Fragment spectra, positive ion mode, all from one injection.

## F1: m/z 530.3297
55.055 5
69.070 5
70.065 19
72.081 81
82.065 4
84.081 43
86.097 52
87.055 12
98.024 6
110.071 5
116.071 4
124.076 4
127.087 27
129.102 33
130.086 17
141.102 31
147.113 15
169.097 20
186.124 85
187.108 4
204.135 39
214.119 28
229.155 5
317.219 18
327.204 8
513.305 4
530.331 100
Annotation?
C23H44N7O7+; most likely C23H43N7O7 as [M+H]+. No structure assigned. Class: Polypeptides. Estimated probability 0.99. tR 121 s.
Peaks: 530.331 = C23H44N7O7+ (precursor) | 513.305 = C23H41N6O7+ loss of NH3 | 327.204 = C15H27N4O4+ | 317.219 = C14H29N4O4+ | 229.155 = C11H21N2O3+ | 214.119 = C9H16N3O3+ | 204.135 = C8H18N3O3+ | 187.108 = C8H15N2O3+ | 186.124 = C8H16N3O2+ | 169.097 = C8H13N2O2+ | 147.113 = C6H15N2O2+ | 141.102 = C7H13N2O+ | 130.086 = C6H12NO2+ | 129.102 = C6H13N2O+ | 127.087 = C6H11N2O+ | 124.076 = C7H10NO+ | 116.071 = C5H10NO2+ | 110.071 = C5H8N3+ | 98.024 = C4H4NO2+ | 87.055 = C3H7N2O+ | 86.097 = C5H12N+ | 84.081 = C5H10N+ | 82.065 = C5H8N+ | 72.081 = C4H10N+ | 70.065 = C4H8N+ | 69.070 = C5H9+ | 55.055 = C4H7+

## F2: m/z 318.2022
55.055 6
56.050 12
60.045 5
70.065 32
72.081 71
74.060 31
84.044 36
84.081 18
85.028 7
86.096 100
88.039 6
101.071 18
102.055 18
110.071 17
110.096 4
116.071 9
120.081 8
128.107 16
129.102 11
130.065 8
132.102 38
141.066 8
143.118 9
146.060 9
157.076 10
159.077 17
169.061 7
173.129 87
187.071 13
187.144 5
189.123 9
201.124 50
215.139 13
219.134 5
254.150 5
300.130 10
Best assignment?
C14H28N3O5+; most likely C14H27N3O5 as [M+H]+. No structure assigned. Estimated probability 0.97. tR 124 s.
Chance of each structure for C14H27N3O5 [M+H]+: Val-Thr-Val, CC(C)C(N)C(=O)NC(C(=O)NC(C(=O)O)C(C)C)C(C)O (0.26) | none of these (0.74)
Peaks: 254.150 = C12H20N3O3+ loss of C2H8O2 | 219.134 = C9H19N2O4+ loss of C5H9NO | 215.139 = C10H19N2O3+ | 201.124 = C9H17N2O3+ | 189.123 = C8H17N2O3+ | 187.144 = C9H19N2O2+ | 187.071 = C7H11N2O4+ | 173.129 = C8H17N2O2+ | 169.061 = C7H9N2O3+ | 159.077 = C6H11N2O3+ | 157.076 = C10H9N2+ | 146.060 = C9H8NO+ | 143.118 = C7H15N2O+ | 141.066 = C6H9N2O2+ | 132.102 = C6H14NO2+ | 130.065 = C9H8N+ | 129.102 = C6H13N2O+ | 128.107 = C7H14NO+ | 120.081 = C8H10N+ | 116.071 = C5H10NO2+ | 110.096 = C7H12N+ | 110.071 = C5H8N3+ | 102.055 = C4H8NO2+ | 101.071 = C4H9N2O+ | 88.039 = C3H6NO2+ | 86.096 = C5H12N+ | 85.028 = C4H5O2+ | 84.081 = C5H10N+ | 84.044 = C4H6NO+ | 74.060 = C3H8NO+ | 72.081 = C4H10N+ | 70.065 = C4H8N+ | 60.045 = C2H6NO+ | 56.050 = C3H6N+ | 55.055 = C4H7+

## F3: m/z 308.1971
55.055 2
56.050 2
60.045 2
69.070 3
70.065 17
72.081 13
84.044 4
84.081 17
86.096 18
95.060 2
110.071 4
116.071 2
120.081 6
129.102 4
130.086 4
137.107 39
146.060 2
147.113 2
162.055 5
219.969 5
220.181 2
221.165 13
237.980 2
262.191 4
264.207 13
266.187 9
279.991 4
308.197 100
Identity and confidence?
C16H26N3O3+; most likely C16H25N3O3 as [M+H]+. No structure assigned. Class: Carboxylic acids and derivatives. Estimated probability 0.75. tR 123 s.
Peaks: 308.197 = C16H26N3O3+ (precursor) | 266.187 = C14H24N3O2+ loss of C2H2O | 264.207 = C15H26N3O+ loss of CO2 | 262.191 = C15H24N3O+ loss of CH2O2 | 221.165 = C13H21N2O+ loss of C3H5NO2 | 220.181 = C13H22N3+ loss of C3H4O3 | 162.055 = C9H8NO2+ | 147.113 = C6H15N2O2+ | 146.060 = C9H8NO+ | 137.107 = C8H13N2+ | 130.086 = C6H12NO2+ | 129.102 = C6H13N2O+ | 120.081 = C8H10N+ | 116.071 = C5H10NO2+ | 110.071 = C5H8N3+ | 95.060 = C5H7N2+ | 86.096 = C5H12N+ | 84.081 = C5H10N+ | 84.044 = C4H6NO+ | 72.081 = C4H10N+ | 70.065 = C4H8N+ | 69.070 = C5H9+ | 60.045 = C2H6NO+ | 56.050 = C3H6N+ | 55.055 = C4H7+

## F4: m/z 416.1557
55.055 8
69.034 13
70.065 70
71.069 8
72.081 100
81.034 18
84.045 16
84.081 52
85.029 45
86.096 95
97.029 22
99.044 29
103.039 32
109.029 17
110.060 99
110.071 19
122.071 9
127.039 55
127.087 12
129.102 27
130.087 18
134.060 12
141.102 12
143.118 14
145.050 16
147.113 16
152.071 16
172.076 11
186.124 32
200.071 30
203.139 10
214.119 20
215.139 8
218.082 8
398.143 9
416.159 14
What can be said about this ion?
C18H26NO10+; most likely C18H25NO10 as [M+H]+. No structure assigned. Estimated probability 0.95. tR 124 s.
Chance of each structure for C18H25NO10 [M+H]+: CC(O)(CC(=O)O)CC(=O)OCC1OC(Oc2ccc(N)cc2)C(O)C(O)C1O (in silico) (0.10) | none of these (0.90)
Peaks: 416.159 = C18H26NO10+ (precursor) | 218.082 = C12H12NO3+ | 200.071 = C12H10NO2+ | 172.076 = C11H10NO+ | 152.071 = C8H10NO2+ | 145.050 = C6H9O4+ | 134.060 = C8H8NO+ | 130.087 = C6H12NO2+ | 127.039 = C6H7O3+ | 110.060 = C6H8NO+ | 109.029 = C6H5O2+ | 103.039 = C4H7O3+ | 99.044 = C5H7O2+ | 97.029 = C5H5O2+ | 86.096 = C5H12N+ | 85.029 = C4H5O2+ | 84.081 = C5H10N+ | 84.045 = C4H6NO+ | 81.034 = C5H5O+ | 72.081 = C4H10N+ | 70.065 = C4H8N+ | 69.034 = C4H5O+ | 55.055 = C4H7+

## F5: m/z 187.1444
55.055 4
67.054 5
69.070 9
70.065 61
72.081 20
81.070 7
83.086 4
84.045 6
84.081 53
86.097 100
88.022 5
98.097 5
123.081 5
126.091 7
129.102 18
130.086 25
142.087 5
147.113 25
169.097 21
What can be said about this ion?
Ion formula C9H19N2O2+; adduct and structure open. Class: Carboxylic acids and derivatives. Estimated probability 0.98. tR 126 s.
Peaks: 147.113 = C6H15N2O2+ loss of C3H4 | 142.087 = C7H12NO2+ loss of C2H7N | 130.086 = C6H12NO2+ loss of C3H7N | 129.102 = C6H13N2O+ loss of C3H6O | 126.091 = C7H12NO+ loss of C2H7NO | 123.081 = C8H11O+ loss of CH8N2O | 98.097 = C6H12N+ loss of C3H7NO2 | 86.097 = C5H12N+ | 84.081 = C5H10N+ | 84.045 = C4H6NO+ | 83.086 = C6H11+ | 81.070 = C6H9+ | 72.081 = C4H10N+ | 70.065 = C4H8N+ | 69.070 = C5H9+ | 67.054 = C5H7+ | 55.055 = C4H7+

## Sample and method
Sample origin: Mus musculus
MS platform: Q Exactive
Study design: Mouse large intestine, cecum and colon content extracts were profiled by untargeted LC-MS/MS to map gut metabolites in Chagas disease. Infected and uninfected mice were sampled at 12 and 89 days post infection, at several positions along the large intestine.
This injection: method: reverse phase C8, positive ESI, Q Exactive Plus, ddMS2; material: colon contents; treatment: uninfected control; time: 12 days post infection
Title: Mice GIMap Large-Intestine Positive
